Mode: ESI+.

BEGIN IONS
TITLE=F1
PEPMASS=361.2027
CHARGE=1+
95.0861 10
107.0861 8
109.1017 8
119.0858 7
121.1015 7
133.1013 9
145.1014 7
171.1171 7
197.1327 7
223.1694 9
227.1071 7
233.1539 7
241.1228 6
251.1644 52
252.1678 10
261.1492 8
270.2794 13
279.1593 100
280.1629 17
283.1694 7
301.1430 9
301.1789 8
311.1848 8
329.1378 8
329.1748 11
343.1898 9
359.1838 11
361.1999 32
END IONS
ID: Ion formula C21H29O5+; adduct and structure open. tR 556 s.
Peak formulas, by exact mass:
95.0861 = C7H11+
107.0861 = C8H11+
109.1017 = C8H13+
119.0858 = C9H11+
121.1015 = C9H13+
133.1013 = C10H13+
145.1014 = C11H13+
171.1171 = C13H15+
197.1327 = C15H17+
223.1694 = C14H23O2+
227.1071 = C15H15O2+
233.1539 = C15H21O2+
241.1228 = C16H17O2+
251.1644 = C15H23O3+
261.1492 = C16H21O3+
279.1593 = C16H23O4+
283.1694 = C19H23O2+
301.1430 = C18H21O4+
311.1848 = C17H27O5+
329.1748 = C20H25O4+
343.1898 = C21H27O4+
361.1999 = precursor

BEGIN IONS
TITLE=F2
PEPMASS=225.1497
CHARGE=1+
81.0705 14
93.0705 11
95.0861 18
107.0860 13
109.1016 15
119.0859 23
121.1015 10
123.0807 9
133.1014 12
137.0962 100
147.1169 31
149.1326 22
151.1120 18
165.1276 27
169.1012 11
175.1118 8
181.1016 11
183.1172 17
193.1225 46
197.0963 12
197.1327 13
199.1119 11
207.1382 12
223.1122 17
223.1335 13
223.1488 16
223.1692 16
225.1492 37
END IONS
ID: Ion C13H21O3+, likely [M+H]+ of C13H20O3; structure open. tR 555 s.
Peak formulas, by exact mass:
81.0705 = C6H9+
93.0705 = C7H9+
95.0861 = C7H11+
107.0860 = C8H11+
109.1016 = C8H13+
119.0859 = C9H11+
121.1015 = C9H13+
123.0807 = C8H11O+
133.1014 = C10H13+
137.0962 = C9H13O+
147.1169 = C11H15+
149.1326 = C11H17+
151.1120 = C10H15O+
165.1276 = C11H17O+
175.1118 = C12H15O+
193.1225 = C12H17O2+
207.1382 = C13H19O2+
225.1492 = precursor
Structure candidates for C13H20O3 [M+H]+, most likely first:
8% Methyl jasmonate, CCC=CCC1C(=O)CCC1CC(=O)OC
4% methyl 2-(cyclopenten-1-yl)-3-methyl-4-oxohexanoate, CCC(=O)C(C)C(C(=O)OC)C1=CCCC1
4% methyl 2-[2-[(Z)-but-2-enyl]-4-oxocyclopentyl]propanoate, CC=CCC1CC(=O)CC1C(C)C(=O)OC
4% COC(=O)CCC1(C)C2CCC1(C)C(=O)C2
4% methyl 2-(2-methyl-3-oxo-5-prop-1-en-2-ylcyclohexyl)acetate, C=C(C)C1CC(=O)C(C)C(CC(=O)OC)C1
76% not listed

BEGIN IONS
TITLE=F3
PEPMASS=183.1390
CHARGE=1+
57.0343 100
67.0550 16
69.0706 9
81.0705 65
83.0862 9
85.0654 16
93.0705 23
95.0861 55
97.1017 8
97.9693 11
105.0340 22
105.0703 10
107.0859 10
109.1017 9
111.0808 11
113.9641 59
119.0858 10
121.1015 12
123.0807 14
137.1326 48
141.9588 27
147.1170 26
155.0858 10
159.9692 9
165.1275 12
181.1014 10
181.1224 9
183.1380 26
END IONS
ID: Ion formula C11H19O2+; adduct and structure open. May be an in-source fragment. tR 555 s.
Peak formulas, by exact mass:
57.0343 = C3H5O+
67.0550 = C5H7+
69.0706 = C5H9+
81.0705 = C6H9+
83.0862 = C6H11+
85.0654 = C5H9O+
93.0705 = C7H9+
95.0861 = C7H11+
97.1017 = C7H13+
105.0703 = C8H9+
107.0859 = C8H11+
109.1017 = C8H13+
111.0808 = C7H11O+
119.0858 = C9H11+
121.1015 = C9H13+
123.0807 = C8H11O+
137.1326 = C10H17+
147.1170 = C11H15+
165.1275 = C11H17O+
183.1380 = precursor

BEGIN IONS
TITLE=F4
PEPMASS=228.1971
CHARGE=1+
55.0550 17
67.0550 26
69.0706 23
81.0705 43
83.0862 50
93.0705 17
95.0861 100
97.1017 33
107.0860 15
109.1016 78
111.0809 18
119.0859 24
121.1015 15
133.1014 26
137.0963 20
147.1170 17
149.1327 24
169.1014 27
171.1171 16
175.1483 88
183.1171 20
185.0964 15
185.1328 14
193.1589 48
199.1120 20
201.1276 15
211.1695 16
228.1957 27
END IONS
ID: Ion formula C13H26NO2+; adduct and structure open. Class: Fatty Acyls. tR 553 s.
Peak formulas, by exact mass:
55.0550 = C4H7+
67.0550 = C5H7+
69.0706 = C5H9+
81.0705 = C6H9+
83.0862 = C6H11+
93.0705 = C7H9+
95.0861 = C7H11+
97.1017 = C7H13+
107.0860 = C8H11+
109.1016 = C8H13+
111.0809 = C7H11O+
119.0859 = C9H11+
121.1015 = C9H13+
133.1014 = C10H13+
147.1170 = C11H15+
149.1327 = C11H17+
175.1483 = C13H19+
193.1589 = C13H21O+
211.1695 = C13H23O2+
228.1957 = precursor

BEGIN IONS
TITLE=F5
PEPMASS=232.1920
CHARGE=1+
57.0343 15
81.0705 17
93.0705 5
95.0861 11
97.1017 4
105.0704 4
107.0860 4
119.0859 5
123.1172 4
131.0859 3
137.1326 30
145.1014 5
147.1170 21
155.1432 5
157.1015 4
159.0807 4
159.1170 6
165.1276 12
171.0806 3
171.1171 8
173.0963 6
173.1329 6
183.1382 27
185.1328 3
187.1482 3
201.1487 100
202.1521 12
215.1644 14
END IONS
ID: Ion C12H26NO3+, likely [M+NH4]+ of C12H22O3; structure open. Class: Fatty Acyls. tR 555 s.
Peak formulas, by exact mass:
57.0343 = C3H5O+
81.0705 = C6H9+
93.0705 = C7H9+
95.0861 = C7H11+
105.0704 = C8H9+
119.0859 = C9H11+
137.1326 = C10H17+
147.1170 = C11H15+
155.1432 = C10H19O+
165.1276 = C11H17O+
183.1382 = C11H19O2+
201.1487 = C11H21O3+
215.1644 = C12H23O3+
Structure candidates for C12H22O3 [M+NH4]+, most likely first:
12% Methyl 10-oxoundecanoate, COC(=O)CCCCCCCCC(C)=O
88% not listed

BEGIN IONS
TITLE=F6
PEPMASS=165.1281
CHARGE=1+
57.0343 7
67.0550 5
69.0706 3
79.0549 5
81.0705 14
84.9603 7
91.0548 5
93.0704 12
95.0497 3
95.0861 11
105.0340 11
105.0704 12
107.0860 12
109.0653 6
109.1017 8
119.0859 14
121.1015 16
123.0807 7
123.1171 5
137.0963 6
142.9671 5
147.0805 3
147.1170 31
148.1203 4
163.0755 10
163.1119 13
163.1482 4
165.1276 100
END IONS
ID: Ion formula C11H17O+; adduct and structure open. Class: Organooxygen compounds. tR 556 s.
Peak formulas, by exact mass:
57.0343 = C3H5O+
67.0550 = C5H7+
69.0706 = C5H9+
79.0549 = C6H7+
81.0705 = C6H9+
91.0548 = C7H7+
93.0704 = C7H9+
95.0497 = C6H7O+
95.0861 = C7H11+
105.0704 = C8H9+
107.0860 = C8H11+
109.0653 = C7H9O+
109.1017 = C8H13+
119.0859 = C9H11+
121.1015 = C9H13+
123.0807 = C8H11O+
123.1171 = C9H15+
137.0963 = C9H13O+
147.1170 = C11H15+
165.1276 = precursor

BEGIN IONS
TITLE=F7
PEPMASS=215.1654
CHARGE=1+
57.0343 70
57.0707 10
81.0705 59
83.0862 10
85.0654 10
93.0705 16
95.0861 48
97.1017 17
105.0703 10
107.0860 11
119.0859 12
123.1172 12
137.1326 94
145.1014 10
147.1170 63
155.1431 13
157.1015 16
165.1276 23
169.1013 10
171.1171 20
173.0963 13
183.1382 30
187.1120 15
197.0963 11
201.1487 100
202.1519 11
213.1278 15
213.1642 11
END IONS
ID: Ion C12H23O3+, likely [M+H]+ of C12H22O3; structure open. tR 554 s.
Peak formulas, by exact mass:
57.0343 = C3H5O+
57.0707 = C4H9+
81.0705 = C6H9+
83.0862 = C6H11+
85.0654 = C5H9O+
93.0705 = C7H9+
95.0861 = C7H11+
97.1017 = C7H13+
105.0703 = C8H9+
107.0860 = C8H11+
119.0859 = C9H11+
123.1172 = C9H15+
137.1326 = C10H17+
145.1014 = C11H13+
147.1170 = C11H15+
155.1431 = C10H19O+
165.1276 = C11H17O+
183.1382 = C11H19O2+
201.1487 = C11H21O3+

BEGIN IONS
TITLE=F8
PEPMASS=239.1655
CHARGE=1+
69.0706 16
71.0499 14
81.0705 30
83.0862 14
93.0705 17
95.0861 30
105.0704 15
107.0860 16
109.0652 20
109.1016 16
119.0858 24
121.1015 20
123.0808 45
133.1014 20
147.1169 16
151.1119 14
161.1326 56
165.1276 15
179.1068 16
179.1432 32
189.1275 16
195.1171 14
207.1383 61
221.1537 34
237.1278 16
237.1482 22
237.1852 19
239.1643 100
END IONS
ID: Ion formula C14H23O3+; adduct and structure open. tR 554 s.
Peak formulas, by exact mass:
69.0706 = C5H9+
71.0499 = C4H7O+
81.0705 = C6H9+
83.0862 = C6H11+
93.0705 = C7H9+
95.0861 = C7H11+
105.0704 = C8H9+
107.0860 = C8H11+
109.0652 = C7H9O+
109.1016 = C8H13+
119.0858 = C9H11+
121.1015 = C9H13+
123.0808 = C8H11O+
133.1014 = C10H13+
147.1169 = C11H15+
151.1119 = C10H15O+
161.1326 = C12H17+
165.1276 = C11H17O+
179.1068 = C11H15O2+
179.1432 = C12H19O+
189.1275 = C13H17O+
207.1383 = C13H19O2+
221.1537 = C14H21O2+
239.1643 = precursor

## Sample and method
Listed for the study as a whole: Synechococcus, environmental samples
Instrument: Q Exactive HF-X
Preparation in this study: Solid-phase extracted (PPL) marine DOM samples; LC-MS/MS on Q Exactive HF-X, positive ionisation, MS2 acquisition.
Method: positive mode, MS2, Q Exactive HF-X
Title: DOM Interlab-LCMS 2021 - lab 18
MassIVE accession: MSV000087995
